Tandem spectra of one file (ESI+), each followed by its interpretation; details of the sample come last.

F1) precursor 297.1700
strong (>30%): 91.054 [C7H7+] 105.070 [C8H9+] 117.070 [C9H9+] 122.027 164.038 197.133 [C15H17+] 215.143 [C15H19O+ (loss of CH6O4)] 243.138 [C16H19O2+ (loss of 3 H2O)] 261.148 [C16H21O3+ (loss of 2 H2O)] 297.167 [precursor]
Annotation: Ion formula C16H25O5+; adduct and structure open. Another ion of the same compound would help confirm this. (p = 0.93). tR 2.6 min.

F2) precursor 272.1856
strong (>30%): 85.029 [C4H5O2+] 272.186 [precursor]
medium (5-30%): 60.081 [C3H10N+] 111.081 [C7H11O+] 129.091 [C7H13O2+] 130.050 [C5H8NO3+] 147.076 213.112 [C11H17O4+ (loss of C3H9N)]
Annotation: [M+H]+ of CAR 7:1, C14H25NO4 (rule-based lipid annotation). tR 2.5 min.

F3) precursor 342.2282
strong (>30%): 85.029 [C4H5O2+] 342.228 [precursor]
medium (5-30%): 60.081 [C3H10N+] 71.049 [C4H7O+] 95.086 [C7H11+] 121.101 [C9H13+] 135.117 [C10H15+] 145.101 [C11H13+] 163.112 [C11H15O+] 181.122 [C11H17O2+]
Annotation: acylcarnitine; CAR 11:2;O; C18H31NO5; [M+H]+. tR 2.6 min.

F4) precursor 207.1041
strong (>30%): 97.101 [C7H13+] 125.096 [C8H13O+ (loss of CH6O2S)] 143.107 [C8H15O2+ (loss of CH4OS)]
medium (5-30%): 55.018 [C3H3O+] 55.055 [C4H7+] 73.029 [C3H5O2+] 83.086 [C6H11+] 131.049 147.080 189.093
Annotation: Ion C9H19O3S+, likely [M+H]+ of C9H18O3S; structure open. (p = 0.96). tR 2.7 min.
Structure candidates for C9H18O3S [M+H]+, most likely first: C[S+]([O-])CCCCCCCC(=O)O (in silico) 0.12; other 0.88

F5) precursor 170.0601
strong (>30%): 170.060 [precursor]
medium (5-30%): 115.054 [C9H7+ (loss of C2HNO)] 142.065 [C10H8N+ (loss of CO)]
weak (<5%): 95.013 109.101
Annotation: Ion formula C11H8NO+; adduct and structure open. (p = 1.00). tR 2.7 min.
Structure candidates for C11H9NO2 [M+H-H2O]+, most likely first: Indoleacrylic acid, O=C(O)C=Cc1c[nH]c2ccccc12 0.30; 3-amino-2-naphthoic acid, Nc1cc2ccccc2cc1C(=O)O 0.04; other 0.66

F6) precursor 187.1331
strong (>30%): 141.128 [C9H17O+ (loss of CH2O2)]
medium (5-30%): 67.055 [C5H7+] 71.050 [C4H7O+] 71.086 [C5H11+] 81.070 [C6H9+] 99.081 [C6H11O+ (loss of C4H8O2)] 109.101 [C8H13+ (loss of C2H6O3)] 123.081 [C8H11O+ (loss of C2H8O2)] 123.117 [C9H15+ (loss of CH2O2 + H2O)] 133.101 [C10H13+ (loss of 3 H2O)]
Annotation: Ion formula C10H19O3+; adduct and structure open. (p = 1.00). tR 2.4 min.

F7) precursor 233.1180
strong (>30%): 109.101 [C8H13+] 133.101 [C10H13+] 137.060 [C8H9O2+ (loss of C6H8O)] 189.091 [C12H13O2+ (loss of C2H4O)] 215.107 [C14H15O2+ (loss of H2O)] 233.117 [precursor]
medium (5-30%): 81.070 [C6H9+] 107.086 [C8H11+] 151.112 [C10H15O+ (loss of C4H2O2)] 191.107 [C12H15O2+ (loss of C2H2O)]
Annotation: Ion formula C14H17O3+; adduct and structure open. (p = 1.00). tR 2.7 min.

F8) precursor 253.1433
strong (>30%): 69.070 [C5H9+] 81.070 [C6H9+] 123.081 [C8H11O+] 137.060 [C8H9O2+] 171.117 [C13H15+ (loss of CH6O4)] 175.112 [C12H15O+ (loss of C2H6O3)] 189.127 [C13H17O+ (loss of CH2O2 + H2O)] 217.123 [C14H17O2+ (loss of 2 H2O)] 235.133 [C14H19O3+ (loss of H2O)] 253.143 [precursor]
Annotation: Ion formula C14H21O4+; adduct and structure open. (p = 1.00). tR 2.5 min.

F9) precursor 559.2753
strong (>30%): 269.190 [C19H25O+] 311.200 329.211 [C21H29O3+] 347.222 [C21H31O4+]
medium (5-30%): 147.117 [C11H15+] 161.096 [C11H13O+] 251.179 [C19H23+] 289.116 293.189 365.233 [C21H33O5+]
Annotation: Ion C27H43O12+, likely [M+H]+ of C27H42O12; structure open. Likely class: Steroids and steroid derivatives. (p = 0.95). tR 2.5 min.

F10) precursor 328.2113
strong (>30%): 125.096 [C8H13O+] 328.212 [precursor]
medium (5-30%): 60.081 [C3H10N+] 81.070 [C6H9+] 85.029 [C4H5O2+] 93.070 [C7H9+] 107.086 [C8H11+] 123.081 [C8H11O+] 269.138 [C14H21O5+ (loss of C3H9N)]
weak (<5%): 79.054 [C6H7+]
Annotation: Ion formula C17H30NO5+; adduct and structure open. (p = 0.98). tR 2.7 min.

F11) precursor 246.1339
strong (>30%): 84.045 [C4H6NO+] 130.050 [C5H8NO3+] 148.061 [C5H10NO4+ (loss of C6H10O)] 230.073
medium (5-30%): 71.086 [C5H11+] 91.054 [C7H7+] 99.081 [C6H11O+] 102.055 [C4H8NO2+] 121.101 [C9H13+] 129.066
Annotation: Ion C11H20NO5+, likely [M+H]+ of C11H19NO5; structure open. Likely class: Carboxylic acids and derivatives. (p = 0.96). tR 2.4 min.
Structure candidates for C11H19NO5 [M+H]+, most likely first: Glu-C6:0, CCCCCC(=O)NC(CCC(=O)O)C(=O)O 0.30; other 0.70

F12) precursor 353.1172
strong (>30%): 142.032 [C6H8NOS+] 170.027 [C7H8NO2S+] 176.071 [C10H10NO2+]
medium (5-30%): 85.029 [C4H5O2+] 114.037 [C5H8NS+] 120.081 [C8H10N+] 130.065 [C9H8N+] 160.043 [C6H10NO2S+] 166.086 [C9H12NO2+] 289.100 [C15H17N2O2S+ (loss of CH2O2 + H2O)]
Annotation: Ion formula C16H21N2O5S+; adduct and structure open. Likely class: Carboxylic acids and derivatives. (p = 0.95). tR 2.7 min.
Structure candidates for C16H22N2O6S [M+H-H2O]+, most likely first: O=C(O)CCC(O)NC(CS)C(=O)NC(Cc1ccccc1)C(=O)O (in silico) 0.13; other 0.87

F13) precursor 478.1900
strong (>30%): 207.102 [C12H15O3+] 249.112 [C14H17O4+] 267.123 [C14H19O5+]
medium (5-30%): 149.096 [C10H13O+] 203.107 [C13H15O2+] 211.060 [C10H11O5+] 221.154 [C14H21O2+] 231.102 [C14H15O3+] 285.131 301.140
Annotation: Ion C20H32NO12+, likely [M+NH4]+ of C20H28O12; structure open. (p = 0.99). tR 2.6 min.

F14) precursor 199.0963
strong (>30%): 135.080 [C9H11O+ (loss of CH2O2 + H2O)] 153.091 [C9H13O2+ (loss of CH2O2)] 181.086 [C10H13O3+ (loss of H2O)]
medium (5-30%): 93.070 [C7H9+] 95.086 [C7H11+] 107.086 [C8H11+ (loss of C2H4O4)] 117.070 [C9H9+ (loss of CH6O4)] 139.075 [C8H11O2+ (loss of C2H4O2)] 163.075 [C10H11O2+ (loss of 2 H2O)] 199.096 [precursor]
Annotation: Ion C10H15O4+, likely [M+H]+ of C10H14O4; structure open. (p = 0.98). tR 2.6 min.

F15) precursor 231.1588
strong (>30%): 85.029 [C4H5O2+] 85.101 [C6H13+] 93.070 [C7H9+] 95.086 [C7H11+] 113.096 [C7H13O+] 135.117 [C10H15+ (loss of C2H8O4)] 177.128 [C12H17O+ (loss of 3 H2O)] 195.138 [C12H19O2+ (loss of 2 H2O)]
medium (5-30%): 81.070 [C6H9+] 149.133 [C11H17+ (loss of CH6O4)]
Annotation: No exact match. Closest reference: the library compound, CC(O)CCC(O)CC1CCC(=O)O1 ([M+H]+ 203.1278), shifted by +28.0313 (+C2H4). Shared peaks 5, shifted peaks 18. Ion C12H23O4+, neutral C12H22O4. Treat the relationship as a lead only. tR 2.6 min.

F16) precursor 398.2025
strong (>30%): 141.127 [C9H17O+] 169.123 [C10H17O2+]
medium (5-30%): 109.101 [C8H13+] 133.101 [C10H13+] 151.112 [C10H15O+] 187.133 [C10H19O3+] 205.144 [C10H21O4+] 221.079 222.077 223.095
Annotation: Ion C16H32NO10+, likely [M+NH4]+ of C16H28O10; structure open. (p = 0.97). tR 2.5 min.

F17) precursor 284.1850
strong (>30%): 85.029 [C4H5O2+] 284.185 [precursor]
medium (5-30%): 60.081 [C3H10N+] 95.086 [C7H11+] 123.080 [C8H11O+] 225.112 [C12H17O4+ (loss of C3H9N)]
Annotation: acylcarnitine; CAR 8:2; C15H25NO4; [M+H]+. tR 2.5 min.

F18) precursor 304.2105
strong (>30%): 85.029 [C4H5O2+] 158.060 304.211 [precursor]
medium (5-30%): 60.081 [C3H10N+] 125.096 [C8H13O+] 130.065 [C9H8N+] 145.050 [C6H9O4+] 147.076 180.102 188.071
Annotation: [M+H]+ of CAR 8:0;O, C15H29NO5 (rule-based lipid annotation). tR 2.5 min.

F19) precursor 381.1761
strong (>30%): 141.127 [C9H17O+] 169.122 [C10H17O2+]
medium (5-30%): 107.086 [C8H11+] 109.101 [C8H13+] 123.117 [C9H15+] 133.101 [C10H13+] 141.018 [C6H5O4+] 151.112 [C10H15O+] 170.126 187.133 [C10H19O3+]
Annotation: Ion C16H29O10+, likely [M+H]+ of C16H28O10; structure open. (p = 0.98). tR 2.5 min.

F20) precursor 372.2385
strong (>30%): 81.070 [C6H9+] 133.101 [C10H13+] 372.239 [precursor]
medium (5-30%): 60.081 [C3H10N+] 67.055 [C5H7+] 85.029 [C4H5O2+] 105.070 [C8H9+] 107.086 [C8H11+] 123.117 [C9H15+] 151.112 [C10H15O+]
Annotation: [M+H]+ of CAR 12:2;O2, C19H33NO6 (rule-based lipid annotation). tR 2.6 min.

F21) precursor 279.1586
strong (>30%): 165.091 [C10H13O2+]
medium (5-30%): 81.070 [C6H9+] 117.070 [C9H9+] 137.133 [C10H17+] 166.095 233.073 243.139 [C16H19O2+ (loss of 2 H2O)] 261.149 [C16H21O3+ (loss of H2O)]
Annotation: Ion formula C16H23O4+; adduct and structure open. (p = 1.00). tR 2.6 min.

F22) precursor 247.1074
strong (>30%): 84.045 [C4H6NO+] 91.054 [C7H7+] 129.066 [C5H9N2O2+] 130.065 [C9H8N+] 136.076 [C8H10NO+] 159.092 [C10H11N2+ (loss of C3H4O3)] 188.071 [C11H10NO2+ (loss of C2H5NO)] 201.102 [C12H13N2O+ (loss of CH2O2)] 230.073
medium (5-30%): 187.112
Annotation: Ion formula C13H15N2O3+; adduct and structure open. (p = 0.92). tR 2.5 min.

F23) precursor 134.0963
strong (>30%): 79.054 [C6H7+ (loss of C3H5N)] 106.065 [C7H8N+ (loss of C2H4)] 134.096 [precursor]
medium (5-30%): 55.018 91.054 [C7H7+ (loss of C2H5N)] 93.070 [C7H9+ (loss of C2H3N)] 105.034 105.070 [C8H9+ (loss of CH3N)] 107.086 [C8H11+ (loss of HCN)] 117.070 [C9H9+ (loss of NH3)]
Annotation: Ion formula C9H12N+; adduct and structure open. (p = 1.00). tR 2.6 min.

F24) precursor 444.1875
strong (>30%): 137.060 [C8H9O2+] 233.117 [C14H17O3+] 251.128 [C14H19O4+]
medium (5-30%): 85.029 [C4H5O2+] 141.018 [C6H5O4+] 189.091 [C12H13O2+] 207.102 [C12H15O3+] 215.107 [C14H15O2+]
weak (<5%): 97.065 [C6H9O+] 234.121
Annotation: Ion C20H30NO10+, likely [M+NH4]+ of C20H26O10; structure open. Likely class: Organooxygen compounds. (p = 0.97). tR 2.7 min.
Structure candidates for C20H26O10 [M+NH4]+, most likely first: delta-CEHC glucuronide, Cc1cc(OC2OC(C(=O)O)C(O)C(O)C2O)cc2c1OC(C)(CCC(=O)O)CC2 0.14; other 0.86

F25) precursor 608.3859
strong (>30%): 89.060 [C4H9O2+] 133.086 [C6H13O3+]
medium (5-30%): 87.044 [C4H7O2+] 177.112 [C8H17O4+]
weak (<5%): 131.070
Annotation: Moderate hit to HO-PEG13-OH, OCCOCCOCCOCCOCCOCCOCCOCCOCCOCCOCCOCCOCCO; C26H54O14 as [M+NH4]+. The formula is firmer than the structure. tR 2.5 min.

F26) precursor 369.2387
strong (>30%): 100.076 [C5H10NO+] 169.134 [C9H17N2O+] 369.239 [precursor]
Annotation: Ion formula probably C19H33N2O5+. (p = 0.90). tR 2.4 min.

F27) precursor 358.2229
strong (>30%): 85.029 [C4H5O2+] 151.112 [C10H15O+] 253.143 [C14H21O4+] 358.223 [precursor]
medium (5-30%): 60.081 [C3H10N+] 126.091 [C7H12NO+] 133.101 [C10H13+] 144.102 [C7H14NO2+] 157.050 [C7H9O4+] 179.107 [C11H15O2+]
Annotation: Lipid: CAR 11:2;O2 (C18H31NO6, [M+H]+). tR 2.7 min.

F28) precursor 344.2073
strong (>30%): 85.029 [C4H5O2+] 95.086 [C7H11+] 239.128 [C13H19O4+] 344.208 [precursor]
medium (5-30%): 60.081 [C3H10N+] 119.086 [C9H11+] 123.117 [C9H15+] 137.096 [C9H13O+] 151.076 [C9H11O2+] 165.091 [C10H13O2+]
Annotation: [M+H]+ of CAR 10:2;O2, C17H29NO6 (rule-based lipid annotation). tR 2.6 min.

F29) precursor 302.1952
strong (>30%): 85.029 [C4H5O2+] 302.196 [precursor]
medium (5-30%): 60.081 [C3H10N+] 71.086 [C5H11+] 99.081 [C6H11O+] 119.086 [C9H11+] 147.080 [C10H11O+] 161.096 [C11H13O+] 189.091 [C12H13O2+] 207.102 [C12H15O3+ (loss of C3H13NO2)]
Annotation: [M+H]+ of CAR 8:1;O, C15H27NO5 (rule-based lipid annotation). tR 2.6 min.

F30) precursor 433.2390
strong (>30%): 85.029 [C4H5O2+] 253.143 [C14H21O4+] 433.237 [precursor]
medium (5-30%): 60.081 [C3H10N+] 123.117 [C9H15+] 130.086 [C6H12NO2+] 139.075 [C8H11O2+] 144.102 [C7H14NO2+] 151.112 [C10H15O+] 169.122 [C10H17O2+]
Annotation: Ion C20H37N2O6S+, likely [M+H]+ of C20H36N2O6S; structure open. (p = 0.92). tR 2.5 min.
Structure candidates for C20H36N2O6S [M+H]+, most likely first: CCCCCC=CC(CC(=O)OC(CC(=O)[O-])C[N+](C)(C)C)SCC(N)C(=O)O (in silico) 0.14; CCCCCC=CC(CC(=O)OC(CCC(=O)[O-])[N+](C)(C)C)SCC(N)C(=O)O (in silico) 0.03; other 0.83

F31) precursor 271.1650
strong (>30%): 84.045 [C4H6NO+] 130.050 [C5H8NO3+] 147.077 [C5H11N2O3+]
medium (5-30%): 55.055 [C4H7+] 83.061 [C4H7N2+] 97.101 [C7H13+] 101.071 [C4H9N2O+] 125.096 [C8H13O+] 129.066 [C5H9N2O2+] 142.123 [C8H16NO+]
Annotation: Ion C13H23N2O4+, likely [M+H]+ of C13H22N2O4; structure open. Likely class: Carboxylic acids and derivatives. (p = 0.92). tR 2.7 min.

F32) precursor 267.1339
strong (>30%): 134.096 [C9H12N+] 162.091 [C10H12NO+]
medium (5-30%): 161.107 [C10H13N2+] 197.129 [C10H17N2O2+ (loss of C3H2O2)] 239.139 [C12H19N2O3+ (loss of CO)]
weak (<5%): 179.118 [C10H15N2O+ (loss of C3H4O3)] 225.124 [C11H17N2O3+ (loss of C2H2O)]
Annotation: Ion C13H19N2O4+, likely [M+H]+ of C13H18N2O4; structure open. Likely class: Carboxylic acids and derivatives. (p = 0.91). tR 2.5 min.
Structure candidates for C13H18N2O4 [M+H]+, most likely first: CC(=O)NC(CCCCn1cccc1C=O)C(=O)O (in silico) 0.19; other 0.81

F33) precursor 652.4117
strong (>30%): 89.060 [C4H9O2+] 133.086 [C6H13O3+]
medium (5-30%): 87.044 [C4H7O2+] 177.112 [C8H17O4+]
weak (<5%): 131.070 [C6H11O3+]
Annotation: [M+NH4]+ of C28H58O15. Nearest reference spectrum HO-PEG14-OH, OCCOCCOCCOCCOCCOCCOCCOCCOCCOCCOCCOCCOCCOCCO; the fit is partial, so an isomer is as likely. tR 2.5 min.

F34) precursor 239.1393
strong (>30%): 134.096 [C9H12N+]
medium (5-30%): 84.081 [C5H10N+] 197.129 [C10H17N2O2+ (loss of C2H2O)] 239.139 [precursor]
weak (<5%): 130.086 [C6H12NO2+]
Annotation: Ion C12H19N2O3+, likely [M+H]+ of C12H18N2O3; structure open. Likely class: Carboxylic acids and derivatives. (p = 1.00). tR 2.7 min.
Structure candidates for C12H18N2O3 [M+H]+, most likely first: CC(=O)NC(CCCCn1cccc1)C(=O)O (in silico) 0.13; CC(=O)c1cccn1CCCCC(N)C(=O)O (in silico) 0.06; other 0.81

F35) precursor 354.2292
strong (>30%): 85.029 [C4H5O2+] 133.101 [C10H13+] 354.228 [precursor]
medium (5-30%): 60.081 [C3H10N+] 105.070 [C8H9+] 137.060 [C8H9O2+] 142.032 147.117 [C11H15+] 175.112 [C12H15O+] 336.217 [C19H30NO4+ (loss of H2O)]
Annotation: Lipid: CAR 12:3;O (C19H31NO5, [M+H]+). tR 2.7 min.

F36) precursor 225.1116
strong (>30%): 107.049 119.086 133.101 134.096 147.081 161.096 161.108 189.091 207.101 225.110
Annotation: Unassigned. tR 2.5 min.

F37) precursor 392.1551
strong (>30%): 163.076 [C10H11O2+] 181.086 [C10H13O3+]
medium (5-30%): 107.086 [C8H11+] 135.080 [C9H11O+] 149.024 [C8H5O3+] 199.097 [C10H15O4+]
weak (<5%): 164.079
Annotation: Ion C16H26NO10+, likely [M+NH4]+ of C16H22O10; structure open. (p = 0.99). tR 2.5 min.
Structure candidates for C16H22O10 [M+NH4]+, most likely first: CC(=CC1C(C(=O)OC2OC(C(=O)O)C(O)C(O)C2O)C1(C)C)C(=O)O 0.13; other 0.87

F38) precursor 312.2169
strong (>30%): 85.029 [C4H5O2+] 134.096 [C9H12N+] 312.216 [precursor]
medium (5-30%): 60.081 [C3H10N+] 109.101 [C8H13+] 161.108 162.092 [C10H12NO+] 197.129 239.139 267.134
Annotation: [M+H]+ of CAR 10:2, C17H29NO4 (rule-based lipid annotation). tR 2.5 min.

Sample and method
Organism: Homo sapiens
Mass spectrometer: Q Exactive
Run details: material: urine; method: C18 positive ESI, Q Exactive; clinical group: healthy; extract: methanol
Study: Amerindians UrbanizationGradient
